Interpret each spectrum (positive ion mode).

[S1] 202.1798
{202.1802, 999} "C11H24NO2+ precursor";{174.1841, 362} "C10H24NO+ (loss of CO)";{184.1685, 134} "C11H22NO+ (loss of H2O)";{184.1484, 40};{156.1740, 38} "C10H22N+ (loss of CH2O2)";{175.1893, 35}
{165.1621, 29};{125.1340, 25};{116.0698, 24} "C5H10NO2+ (loss of C6H14)";{149.0097, 23};{161.0104, 23};{83.0849, 22} "C6H11+"
{95.0848, 21} "C7H11+";{155.9716, 17}
Assignment: Likely formula C11H23NO2 ([M+H]+, ion C11H24NO2+). Observed at 260 s.
Candidates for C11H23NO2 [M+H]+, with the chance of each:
- CCCCCCCCN(C=O)CCO (in silico), p=18%
- none of these, p=82%

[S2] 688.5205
{688.5192, 999} "C34H74NO12+ precursor";{89.0594, 242} "C4H9O2+";{133.0848, 172} "C6H13O3+";{671.4990, 101};{672.4906, 52} "C33H70NO12+ (loss of CH4)";{213.2225, 32}
{257.2517, 30};{673.5147, 29};{177.1145, 28};{169.1917, 27};{301.2784, 23};{117.0903, 22} "C6H13O2+"
{265.1657, 22} "C12H25O6+";{111.1157, 21} "C8H15+";{627.4525, 21};{131.0690, 21} "C6H11O3+";{258.2550, 21};{113.1314, 20} "C8H17+"
{97.0988, 18};{481.2735, 18};{99.1193, 17};{127.1496, 17}
Assignment: The ion is C34H74NO12+. Observed at 390 s.

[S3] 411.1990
{411.1984, 999} "C19H32NaO8+ precursor";{351.1764, 177} "C17H28NaO6+ (loss of C2H4O2)";{149.1324, 175} "C11H17+";{409.2208, 75};{107.0856, 38} "C8H11+";{93.0713, 32}
{121.1015, 26} "C9H13+";{291.1577, 26};{352.1807, 25};{292.1721, 24};{349.1970, 22} "C18H30NaO5+ (loss of CH2O3)";{231.1335, 20}
{289.1725, 15};{369.1793, 14};{387.1492, 13};{119.0869, 12};{353.1899, 10};{371.1777, 10}
{209.1470, 10};{405.1608, 10};{406.1441, 9};{351.2196, 9}
Assignment: Likely formula C19H32O8 ([M+Na]+, ion C19H32NaO8+). Observed at 313 s.

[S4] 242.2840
{242.2841, 999} "C16H36N+ precursor";{85.1001, 103} "C6H13+";{97.0630, 30};{186.2191, 28};{206.9609, 25};{99.1090, 19}
Assignment: The ion is C16H36N+. Observed at 380 s.

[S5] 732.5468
{732.5462, 999} "C36H78NO13+ precursor";{89.0593, 449} "C4H9O2+";{133.0856, 378} "C6H13O3+";{177.1145, 106};{87.0447, 79} "C4H7O2+";{715.5095, 73}
{716.5318, 48};{113.1315, 47} "C8H17+";{730.4919, 40};{677.3499, 39};{730.4193, 37};{257.2488, 37}
{169.1912, 35};{199.1444, 33};{85.0990, 33};{99.1174, 31} "C7H15+";{717.5242, 31};{90.0609, 30}
{309.1999, 30};{555.3387, 30};{117.0940, 28};{291.2376, 27}
Assignment: The ion is C36H78NO13+. Observed at 389 s.

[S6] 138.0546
{120.0442, 999} "C7H6NO+ (loss of H2O)";{125.9648, 174};{138.0530, 145};{114.9712, 104};{102.9503, 73};{128.9418, 70}
{92.0501, 56} "C6H6N+ (loss of CH2O2)";{85.9399, 48}
Assignment: The ion is C7H8NO2+. Observed at 127 s.

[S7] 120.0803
{120.0817, 999} "C8H10N+ precursor";{103.0542, 163} "C8H7+ (loss of NH3)";{93.0694, 155} "C7H9+ (loss of HCN)";{96.9950, 129};{92.0489, 105} "C6H6N+ (loss of C2H4)"
Assignment: The ion is C8H10N+. May be an in-source fragment. Observed at 38 s.

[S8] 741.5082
{371.2581, 999} "C24H35O3+";{121.0650, 376} "C8H9O+";{372.2619, 214};{335.2374, 137} "C24H31O+";{147.0779, 111};{353.2460, 104} "C24H33O2+"
{193.0508, 83};{249.1844, 63} "C16H25O2+";{336.2404, 63};{371.1595, 57};{739.3533, 53};{219.1746, 51} "C15H23O+"
{173.0953, 46} "C12H13O+";{237.1880, 46};{354.2517, 43};{161.0975, 42};{245.1987, 40};{201.1635, 39}
{738.5093, 36};{373.2623, 34};{263.1984, 34};{739.5031, 32}
Assignment: The ion is C48H69O6+. Observed at 337 s.

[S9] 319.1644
{166.0864, 999} "C9H12NO2+";{148.0757, 785} "C9H10NO+";{194.0806, 640} "C10H12NO3+";{319.1662, 440} "C17H23N2O4+ precursor";{301.1604, 433};{195.0851, 196}
{149.0802, 155};{273.1637, 135};{176.0700, 129} "C10H10NO2+";{291.1737, 124};{302.1597, 115};{134.0587, 106}
{274.1592, 73};{138.0886, 60};{148.0288, 59};{173.0567, 52};{125.0829, 49};{135.0664, 47}
{188.0276, 47};{166.0532, 46};{301.1065, 46};{260.1529, 45}
Assignment: Likely formula C17H22N2O4 ([M+H]+, ion C17H23N2O4+). Observed at 200 s.

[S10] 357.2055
{339.1948, 999} "C22H27O3+ (loss of H2O)";{311.2003, 387} "C21H27O2+ (loss of CH2O2)";{121.0661, 346};{135.0804, 274} "C9H11O+";{340.1978, 245};{147.0807, 223} "C10H11O+"
{357.2089, 221} "C22H29O4+ precursor";{293.1927, 220};{265.1547, 157};{253.1581, 153} "C18H21O+";{161.0956, 146} "C11H13O+";{312.2049, 142}
{241.1217, 114} "C16H17O2+";{177.1256, 100};{173.0951, 96} "C12H13O+";{119.0849, 95} "C9H11+";{159.1170, 82} "C12H15+";{295.1996, 79}
{171.0725, 73};{185.1287, 72};{321.1847, 67} "C22H25O2+ (loss of 2 H2O)";{109.0965, 66}
Assignment: Likely formula C22H28O4 ([M+H]+, ion C22H29O4+). Observed at 247 s.

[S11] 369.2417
{121.0645, 999} "C8H9O+";{147.0811, 341} "C10H11O+";{369.2431, 262} "C24H33O3+ precursor";{269.1895, 209} "C19H25O+";{351.2296, 147} "C24H31O2+ (loss of H2O)";{161.0969, 141}
{135.1166, 137} "C10H15+";{345.2106, 135};{135.0792, 120} "C9H11O+";{189.1626, 99} "C14H21+";{173.0973, 77};{323.2358, 76} "C23H31O+ (loss of CH2O2)"
{327.1962, 68} "C21H27O3+ (loss of C3H6)";{235.1679, 67} "C15H23O2+";{201.1642, 61} "C15H21+";{159.0791, 57} "C11H11O+";{136.1205, 54};{270.1875, 50}
{333.2180, 47};{159.1184, 44};{307.1865, 39};{203.1456, 37}
Assignment: The ion is C24H33O3+. Observed at 330 s.

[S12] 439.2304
{439.2289, 999} "C21H36NaO8+ precursor";{379.2083, 190} "C19H32NaO6+ (loss of C2H4O2)";{319.1849, 107};{437.2527, 91};{177.1620, 64};{380.2166, 57}
{107.0851, 52} "C8H11+";{259.1683, 38};{320.1940, 27};{124.0843, 23};{237.1857, 21} "C15H25O2+";{135.1142, 20}
{415.1750, 20};{383.1646, 20} "C17H28NaO8+ (loss of C4H8)";{93.0703, 19} "C7H9+";{177.1131, 19};{283.1723, 18};{223.9794, 17}
{109.1008, 17} "C8H13+";{433.2030, 17};{215.1804, 16} "C16H23+";{239.1461, 16}
Assignment: Likely formula C21H36O8 ([M+Na]+, ion C21H36NaO8+). Observed at 342 s.

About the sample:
Source: Homo sapiens
Mass spectrometer: maXis
Study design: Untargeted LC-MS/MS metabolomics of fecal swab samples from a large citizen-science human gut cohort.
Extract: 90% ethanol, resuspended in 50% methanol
Material: feces
Clinical group: unhealthy (not otherwise specified)
Dataset: AmericanGut3K dataset
